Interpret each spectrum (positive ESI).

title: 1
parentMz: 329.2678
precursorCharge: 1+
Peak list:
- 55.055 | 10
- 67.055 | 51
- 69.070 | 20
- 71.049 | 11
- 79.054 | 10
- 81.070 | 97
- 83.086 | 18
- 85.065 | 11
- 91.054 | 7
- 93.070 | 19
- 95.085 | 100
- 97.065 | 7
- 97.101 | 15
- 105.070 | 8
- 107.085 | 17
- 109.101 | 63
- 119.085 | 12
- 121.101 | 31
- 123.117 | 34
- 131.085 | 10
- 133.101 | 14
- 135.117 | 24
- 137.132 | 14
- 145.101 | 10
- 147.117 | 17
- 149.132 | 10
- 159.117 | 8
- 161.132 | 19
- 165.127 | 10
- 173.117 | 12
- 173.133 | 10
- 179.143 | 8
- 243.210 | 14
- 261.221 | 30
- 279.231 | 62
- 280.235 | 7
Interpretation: C19H37O4+; most likely C19H36O4 as [M+H]+. No structure assigned. Retention time: 6.2 min.
Peak formulas, by exact mass: m/z 279.231 C18H31O2+ (CH6O2 lost) | m/z 261.221 C18H29O+ (CH8O3 lost) | m/z 243.210 C18H27+ (CH10O4 lost) | m/z 179.143 C12H19O+ | m/z 173.133 C13H17+ | m/z 173.117 C9H17O3+ | m/z 165.127 C11H17O+ | m/z 161.132 C12H17+ | m/z 159.117 C12H15+ | m/z 149.132 C11H17+ | m/z 147.117 C11H15+ | m/z 145.101 C11H13+ | m/z 137.132 C10H17+ | m/z 135.117 C10H15+ | m/z 133.101 C10H13+ | m/z 131.085 C10H11+ | m/z 123.117 C9H15+ | m/z 121.101 C9H13+ | m/z 119.085 C9H11+ | m/z 109.101 C8H13+ | m/z 107.085 C8H11+ | m/z 105.070 C8H9+ | m/z 97.101 C7H13+ | m/z 97.065 C6H9O+ | m/z 95.085 C7H11+ | m/z 93.070 C7H9+ | m/z 91.054 C7H7+ | m/z 85.065 C5H9O+ | m/z 83.086 C6H11+ | m/z 81.070 C6H9+ | m/z 79.054 C6H7+ | m/z 71.049 C4H7O+ | m/z 69.070 C5H9+ | m/z 67.055 C5H7+ | m/z 55.055 C4H7+

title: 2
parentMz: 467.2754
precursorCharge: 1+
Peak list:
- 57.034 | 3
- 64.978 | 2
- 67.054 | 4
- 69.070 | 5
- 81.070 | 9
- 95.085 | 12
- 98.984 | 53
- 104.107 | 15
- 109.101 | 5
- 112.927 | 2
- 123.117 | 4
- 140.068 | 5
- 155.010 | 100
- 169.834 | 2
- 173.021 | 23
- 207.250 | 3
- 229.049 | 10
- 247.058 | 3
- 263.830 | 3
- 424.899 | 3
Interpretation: Composition C22H44O8P+; not identified further. Likely class: Glycerophospholipids. Retention time: 6.1 min.
Peak formulas, by exact mass: m/z 173.021 C3H10O6P+ | m/z 155.010 C3H8O5P+ | m/z 109.101 C8H13+ | m/z 98.984 H4O4P+ | m/z 95.085 C7H11+ | m/z 81.070 C6H9+ | m/z 69.070 C5H9+ | m/z 67.054 C5H7+

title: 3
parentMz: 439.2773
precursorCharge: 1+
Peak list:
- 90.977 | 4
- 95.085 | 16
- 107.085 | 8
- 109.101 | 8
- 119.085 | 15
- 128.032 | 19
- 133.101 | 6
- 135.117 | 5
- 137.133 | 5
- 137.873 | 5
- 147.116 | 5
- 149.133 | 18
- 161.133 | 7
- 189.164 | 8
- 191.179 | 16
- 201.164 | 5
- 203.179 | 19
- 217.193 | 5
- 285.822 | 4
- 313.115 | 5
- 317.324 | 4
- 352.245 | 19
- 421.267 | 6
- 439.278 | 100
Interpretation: C21H40N2NaO6+; most likely C21H40N2O6 as [M+Na]+. No structure assigned. This ion alone may not settle the call. Retention time: 6.0 min.
Peak formulas, by exact mass: m/z 439.278 C21H40N2NaO6+ precursor | m/z 421.267 C21H38N2NaO5+ (H2O lost) | m/z 352.245 C18H35NNaO4+ (C3H5NO2 lost) | m/z 203.179 C15H23+ | m/z 201.164 C15H21+ | m/z 191.179 C14H23+ | m/z 189.164 C14H21+ | m/z 161.133 C12H17+ | m/z 149.133 C11H17+ | m/z 147.116 C11H15+ | m/z 137.133 C10H17+ | m/z 135.117 C10H15+ | m/z 133.101 C10H13+ | m/z 128.032 C3H7NNaO3+ | m/z 119.085 C9H11+ | m/z 109.101 C8H13+ | m/z 107.085 C8H11+ | m/z 95.085 C7H11+

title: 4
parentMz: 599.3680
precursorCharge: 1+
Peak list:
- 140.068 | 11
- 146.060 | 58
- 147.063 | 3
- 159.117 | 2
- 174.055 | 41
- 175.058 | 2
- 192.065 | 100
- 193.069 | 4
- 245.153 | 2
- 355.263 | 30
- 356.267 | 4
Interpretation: C34H51N2O7+; most likely C34H47NO7 as [M+NH4]+. No structure assigned. Likely class: Steroids and steroid derivatives. Retention time: 5.9 min.
Structure candidates for C34H47NO7 [M+NH4]+, most likely first: 15% CC(CCC(=O)O)C1CCC2C3C(O)CC4CC(OC(=O)CC5C(=O)Nc6ccccc65)CCC4(C)C3CC(O)C12C (in silico) | 85% other
Peak formulas, by exact mass: m/z 355.263 C24H35O2+ | m/z 192.065 C10H10NO3+ | m/z 174.055 C10H8NO2+ | m/z 146.060 C9H8NO+

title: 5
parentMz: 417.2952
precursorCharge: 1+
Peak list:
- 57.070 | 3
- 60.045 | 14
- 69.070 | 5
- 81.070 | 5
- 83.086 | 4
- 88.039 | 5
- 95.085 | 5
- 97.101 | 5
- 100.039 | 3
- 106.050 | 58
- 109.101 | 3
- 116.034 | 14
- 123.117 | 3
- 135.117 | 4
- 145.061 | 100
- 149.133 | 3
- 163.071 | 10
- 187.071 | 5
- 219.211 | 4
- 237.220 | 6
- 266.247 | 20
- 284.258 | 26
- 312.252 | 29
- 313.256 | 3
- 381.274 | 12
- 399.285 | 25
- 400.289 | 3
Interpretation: C21H41N2O6+; most likely C21H40N2O6 as [M+H]+. No structure assigned. Retention time: 6.0 min.
Structure candidates for C21H40N2O6 [M+H]+, most likely first: 15% CCCCCCCCCCCCCC(O)CC(=O)NCC(=O)NC(CO)C(=O)O (in silico) | 6% CC(C)CCCCCCCCCCC(O)CC(=O)NCC(=O)NC(CO)C(=O)O (in silico) | 79% other
Peak formulas, by exact mass: m/z 399.285 C21H39N2O5+ (H2O lost) | m/z 381.274 C21H37N2O4+ (2 H2O lost) | m/z 312.252 C18H34NO3+ | m/z 284.258 C17H34NO2+ | m/z 266.247 C17H32NO+ | m/z 237.220 C16H29O+ | m/z 219.211 C16H27+ | m/z 187.071 C7H11N2O4+ | m/z 163.071 C5H11N2O4+ | m/z 145.061 C5H9N2O3+ | m/z 135.117 C10H15+ | m/z 116.034 C4H6NO3+ | m/z 106.050 C3H8NO3+ | m/z 97.101 C7H13+ | m/z 95.085 C7H11+ | m/z 88.039 C3H6NO2+ | m/z 83.086 C6H11+ | m/z 81.070 C6H9+ | m/z 69.070 C5H9+ | m/z 60.045 C2H6NO+

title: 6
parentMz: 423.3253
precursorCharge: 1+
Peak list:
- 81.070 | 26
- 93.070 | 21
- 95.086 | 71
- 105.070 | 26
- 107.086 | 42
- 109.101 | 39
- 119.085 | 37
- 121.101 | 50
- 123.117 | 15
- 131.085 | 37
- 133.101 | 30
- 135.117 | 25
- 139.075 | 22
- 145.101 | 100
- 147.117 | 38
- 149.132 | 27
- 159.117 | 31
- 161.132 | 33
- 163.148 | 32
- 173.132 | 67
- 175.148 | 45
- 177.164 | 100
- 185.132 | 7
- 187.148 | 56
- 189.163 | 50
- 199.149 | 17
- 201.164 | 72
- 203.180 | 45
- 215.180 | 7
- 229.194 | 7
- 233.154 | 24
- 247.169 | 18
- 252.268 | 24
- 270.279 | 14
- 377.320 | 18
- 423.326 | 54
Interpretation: Level 3: related to the [M+H-H2O]+ ion of 3-Hydroxy-11-ursen-28,13-olide, CC1CCC23CCC4(C)C5(C)CCC6C(C)(C)C(O)CCC6(C)C5C=CC4(OC2=O)C3C1C, with -CH2 (-14.0157 Da). Ion formula C29H43O2+. The link is tentative. Retention time: 6.0 min.
Peak formulas, by exact mass: m/z 423.326 C29H43O2+ precursor | m/z 377.320 C28H41+ (CH2O2 lost) | m/z 247.169 C16H23O2+ | m/z 233.154 C15H21O2+ | m/z 215.180 C16H23+ | m/z 203.180 C15H23+ | m/z 201.164 C15H21+ | m/z 199.149 C15H19+ | m/z 189.163 C14H21+ | m/z 187.148 C14H19+ | m/z 185.132 C14H17+ | m/z 177.164 C13H21+ | m/z 175.148 C13H19+ | m/z 173.132 C13H17+ | m/z 163.148 C12H19+ | m/z 161.132 C12H17+ | m/z 159.117 C12H15+ | m/z 149.132 C11H17+ | m/z 147.117 C11H15+ | m/z 145.101 C11H13+ | m/z 139.075 C8H11O2+ | m/z 135.117 C10H15+ | m/z 133.101 C10H13+ | m/z 131.085 C10H11+ | m/z 123.117 C9H15+ | m/z 121.101 C9H13+ | m/z 119.085 C9H11+ | m/z 109.101 C8H13+ | m/z 107.086 C8H11+ | m/z 105.070 C8H9+ | m/z 95.086 C7H11+ | m/z 93.070 C7H9+ | m/z 81.070 C6H9+

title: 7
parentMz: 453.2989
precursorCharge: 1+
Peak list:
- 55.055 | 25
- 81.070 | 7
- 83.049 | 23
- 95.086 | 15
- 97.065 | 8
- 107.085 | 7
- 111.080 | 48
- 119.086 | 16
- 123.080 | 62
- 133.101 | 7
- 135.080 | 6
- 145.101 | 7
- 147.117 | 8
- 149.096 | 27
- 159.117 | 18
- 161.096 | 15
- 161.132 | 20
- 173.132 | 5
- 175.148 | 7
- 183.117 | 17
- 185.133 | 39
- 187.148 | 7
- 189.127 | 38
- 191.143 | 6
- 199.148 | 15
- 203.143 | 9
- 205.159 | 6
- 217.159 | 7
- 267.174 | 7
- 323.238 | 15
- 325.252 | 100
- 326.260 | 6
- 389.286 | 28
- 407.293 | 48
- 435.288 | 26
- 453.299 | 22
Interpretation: Composition C29H41O4+; not identified further. Retention time: 6.1 min.
Peak formulas, by exact mass: m/z 453.299 C29H41O4+ precursor | m/z 435.288 C29H39O3+ (H2O lost) | m/z 407.293 C28H39O2+ (CH2O2 lost) | m/z 325.252 C23H33O+ | m/z 323.238 C23H31O+ | m/z 267.174 C19H23O+ | m/z 217.159 C15H21O+ | m/z 205.159 C14H21O+ | m/z 203.143 C14H19O+ | m/z 199.148 C15H19+ | m/z 191.143 C13H19O+ | m/z 189.127 C13H17O+ | m/z 187.148 C14H19+ | m/z 185.133 C14H17+ | m/z 183.117 C14H15+ | m/z 175.148 C13H19+ | m/z 173.132 C13H17+ | m/z 161.132 C12H17+ | m/z 161.096 C11H13O+ | m/z 159.117 C12H15+ | m/z 149.096 C10H13O+ | m/z 147.117 C11H15+ | m/z 145.101 C11H13+ | m/z 135.080 C9H11O+ | m/z 133.101 C10H13+ | m/z 123.080 C8H11O+ | m/z 119.086 C9H11+ | m/z 111.080 C7H11O+ | m/z 107.085 C8H11+ | m/z 97.065 C6H9O+ | m/z 95.086 C7H11+ | m/z 83.049 C5H7O+ | m/z 81.070 C6H9+ | m/z 55.055 C4H7+

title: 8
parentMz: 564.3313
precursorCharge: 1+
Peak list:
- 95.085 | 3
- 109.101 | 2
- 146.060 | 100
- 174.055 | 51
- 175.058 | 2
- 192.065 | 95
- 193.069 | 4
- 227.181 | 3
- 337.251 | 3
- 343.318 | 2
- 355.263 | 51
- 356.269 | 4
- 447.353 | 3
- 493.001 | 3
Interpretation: C34H46NO6+; most likely C34H45NO6 as [M+H]+. No structure assigned. Retention time: 5.9 min.
Structure candidates for C34H45NO6 [M+H]+, most likely first: 14% CC(CCC(=O)O)C1CCC2C3C(=O)CC4CC(OC(=O)CC5C(=O)Nc6ccccc65)CCC4(C)C3CCC12C (in silico) | 5% CC(CCC(=O)O)C1CCC2C3CCC4CC(OC(=O)CC5C(=O)Nc6ccccc65)CCC4(C)C3CC(=O)C12C (in silico) | 81% other
Peak formulas, by exact mass: m/z 355.263 C24H35O2+ | m/z 192.065 C10H10NO3+ | m/z 174.055 C10H8NO2+ | m/z 146.060 C9H8NO+

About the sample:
Sample origin: Mus musculus
Mass spectrometer: Q Exactive
Preparation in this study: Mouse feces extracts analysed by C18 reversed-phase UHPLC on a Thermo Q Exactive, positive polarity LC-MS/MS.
Sample metadata: material: feces; medium: normal chow diet; genotype: ob/ob leptin-deficient
Dataset: SEED - Fpr1
Keywords: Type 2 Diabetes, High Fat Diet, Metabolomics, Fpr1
